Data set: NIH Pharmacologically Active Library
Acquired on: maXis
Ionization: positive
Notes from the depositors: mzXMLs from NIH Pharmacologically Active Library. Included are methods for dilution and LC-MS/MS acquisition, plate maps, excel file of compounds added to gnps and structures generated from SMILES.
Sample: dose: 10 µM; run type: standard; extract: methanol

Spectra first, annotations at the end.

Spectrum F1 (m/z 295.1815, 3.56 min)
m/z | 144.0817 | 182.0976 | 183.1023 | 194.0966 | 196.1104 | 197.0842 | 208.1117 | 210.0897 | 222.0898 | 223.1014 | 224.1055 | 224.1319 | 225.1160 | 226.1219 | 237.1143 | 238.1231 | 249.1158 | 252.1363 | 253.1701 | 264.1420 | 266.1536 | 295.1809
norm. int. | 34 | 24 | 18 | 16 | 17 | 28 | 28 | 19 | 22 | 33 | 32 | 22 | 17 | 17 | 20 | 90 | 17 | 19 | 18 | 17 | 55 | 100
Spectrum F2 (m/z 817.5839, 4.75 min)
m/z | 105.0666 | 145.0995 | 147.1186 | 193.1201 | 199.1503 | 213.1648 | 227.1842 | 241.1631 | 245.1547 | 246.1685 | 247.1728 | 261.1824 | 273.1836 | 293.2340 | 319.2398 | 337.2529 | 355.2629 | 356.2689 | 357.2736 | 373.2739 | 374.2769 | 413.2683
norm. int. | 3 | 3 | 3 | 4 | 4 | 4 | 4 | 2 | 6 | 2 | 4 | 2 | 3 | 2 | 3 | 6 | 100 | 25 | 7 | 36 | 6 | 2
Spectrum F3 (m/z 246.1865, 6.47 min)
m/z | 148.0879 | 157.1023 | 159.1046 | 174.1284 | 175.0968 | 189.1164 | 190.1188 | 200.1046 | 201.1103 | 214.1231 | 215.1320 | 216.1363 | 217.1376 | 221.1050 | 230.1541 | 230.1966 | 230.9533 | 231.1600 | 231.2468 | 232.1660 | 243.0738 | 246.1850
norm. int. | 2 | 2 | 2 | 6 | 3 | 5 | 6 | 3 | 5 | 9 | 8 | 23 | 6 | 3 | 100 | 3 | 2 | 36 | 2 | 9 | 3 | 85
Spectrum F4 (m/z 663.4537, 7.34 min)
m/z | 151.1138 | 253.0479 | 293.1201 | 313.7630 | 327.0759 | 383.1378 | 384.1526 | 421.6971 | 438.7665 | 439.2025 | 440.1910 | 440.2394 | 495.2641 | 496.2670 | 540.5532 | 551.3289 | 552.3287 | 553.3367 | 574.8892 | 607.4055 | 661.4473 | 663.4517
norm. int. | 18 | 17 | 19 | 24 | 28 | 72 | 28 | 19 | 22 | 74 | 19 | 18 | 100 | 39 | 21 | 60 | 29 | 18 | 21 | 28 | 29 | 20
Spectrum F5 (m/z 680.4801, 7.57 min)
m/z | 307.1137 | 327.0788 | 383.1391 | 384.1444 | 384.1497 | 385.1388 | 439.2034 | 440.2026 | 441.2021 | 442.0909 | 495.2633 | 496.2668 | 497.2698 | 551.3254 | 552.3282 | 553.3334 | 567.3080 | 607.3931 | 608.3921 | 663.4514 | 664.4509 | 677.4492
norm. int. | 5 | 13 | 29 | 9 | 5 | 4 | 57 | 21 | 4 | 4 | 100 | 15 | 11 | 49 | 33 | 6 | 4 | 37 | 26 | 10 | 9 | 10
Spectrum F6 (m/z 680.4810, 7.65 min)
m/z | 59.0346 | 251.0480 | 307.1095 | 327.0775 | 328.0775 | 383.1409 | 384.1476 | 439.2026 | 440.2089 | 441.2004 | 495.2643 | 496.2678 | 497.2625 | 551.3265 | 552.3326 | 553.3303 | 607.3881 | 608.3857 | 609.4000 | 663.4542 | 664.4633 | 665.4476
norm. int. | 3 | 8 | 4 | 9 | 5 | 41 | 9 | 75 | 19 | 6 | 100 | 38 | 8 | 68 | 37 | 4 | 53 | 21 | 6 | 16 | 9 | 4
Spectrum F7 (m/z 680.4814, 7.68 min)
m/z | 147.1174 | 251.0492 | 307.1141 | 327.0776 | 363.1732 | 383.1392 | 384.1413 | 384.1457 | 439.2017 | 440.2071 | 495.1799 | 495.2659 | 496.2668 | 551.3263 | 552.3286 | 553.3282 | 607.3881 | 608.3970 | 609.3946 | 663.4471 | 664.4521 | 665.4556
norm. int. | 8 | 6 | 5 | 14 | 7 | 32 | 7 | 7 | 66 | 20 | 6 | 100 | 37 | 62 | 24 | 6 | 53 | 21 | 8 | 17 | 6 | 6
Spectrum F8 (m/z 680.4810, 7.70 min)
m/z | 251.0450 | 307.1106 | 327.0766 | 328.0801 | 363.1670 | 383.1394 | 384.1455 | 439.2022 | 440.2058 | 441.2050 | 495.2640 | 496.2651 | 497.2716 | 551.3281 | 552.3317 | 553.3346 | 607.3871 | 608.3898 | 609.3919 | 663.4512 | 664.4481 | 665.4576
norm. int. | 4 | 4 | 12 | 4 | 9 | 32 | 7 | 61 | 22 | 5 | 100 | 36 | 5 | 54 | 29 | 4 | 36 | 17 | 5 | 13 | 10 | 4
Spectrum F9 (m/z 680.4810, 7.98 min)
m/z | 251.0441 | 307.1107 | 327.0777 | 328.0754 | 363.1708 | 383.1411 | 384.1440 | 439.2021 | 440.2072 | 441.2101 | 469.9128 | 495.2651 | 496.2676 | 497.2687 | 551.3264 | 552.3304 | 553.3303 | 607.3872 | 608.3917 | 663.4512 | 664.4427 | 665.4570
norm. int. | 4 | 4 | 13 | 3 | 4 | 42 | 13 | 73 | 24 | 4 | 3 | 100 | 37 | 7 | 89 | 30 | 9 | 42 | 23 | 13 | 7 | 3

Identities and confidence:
F1 (295.1815): Fragment formulas: 266.1536 C18H20NO+, 238.1231 C16H16NO+. Likely formula C19H22N2O ([M+H]+, ion C19H23N2O+).
Structure candidates for C19H22N2O [M+H]+, most likely first: 32% Vinburnine, CCC12CCCN3CCc4c(n(c5ccccc45)C(=O)C1)C32; 68% none of these
F2 (817.5839): Fragments: 373.2739 C24H37O3+, 355.2629 C24H35O2+. Composition C48H81O10+; not identified further.
Structure candidates for C24H40O5 [2M+H]+, most likely first: 30% cholic acid, CC(CCC(=O)O)C1CCC2C3C(O)CC4CC(O)CCC4(C)C3CC(O)C12C; 70% none of these
F3 (246.1865): Likely formula C16H23NO ([M+H]+, ion C16H24NO+).
Structure candidates for C16H23NO [M+H]+, most likely first: 33% 5,7-ditert-butyl-2-methyl-1,3-benzoxazole, Cc1nc2cc(C(C)(C)C)cc(C(C)(C)C)c2o1; 4% 6,8-ditert-butyl-2H-pyrano[2,3-c]pyridine, CC(C)(C)c1cc2c(c(C(C)(C)C)n1)OCC=C2; 63% none of these
F4 (663.4537): Peaks explained: 495.2641 C30H40O4P+, 439.2025 C26H32O4P+. Composition C42H64O4P+; not identified further.
Structure candidates for C42H63O4P [M+H]+, most likely first: 20% Tris(2,4-di-tert-butylphenyl)phosphate, CC(C)(C)c1ccc(OP(=O)(Oc2ccc(C(C)(C)C)cc2C(C)(C)C)Oc2ccc(C(C)(C)C)cc2C(C)(C)C)c(C(C)(C)C)c1; 80% none of these
F5 (680.4801): Composition C42H67NO4P+; not identified further. Class: Organic phosphoric acids and derivatives.
F6 (680.4810): Composition C42H67NO4P+; not identified further. Class: Organic phosphoric acids and derivatives.
F7 (680.4814): Main product ions: 495.2659 C30H40O4P+, 439.2017 C26H32O4P+. Composition C42H67NO4P+; not identified further.
F8 (680.4810): Composition C42H67NO4P+; not identified further. Class: Organic phosphoric acids and derivatives.
F9 (680.4810): Fragment formulas: 608.3917 C37H55NO4P+, 607.3872 C38H56O4P+, 551.3264 C34H48O4P+, 495.2651 C30H40O4P+, 439.2021 C26H32O4P+, 383.1411 C22H24O4P+. Composition C42H67NO4P+; not identified further.
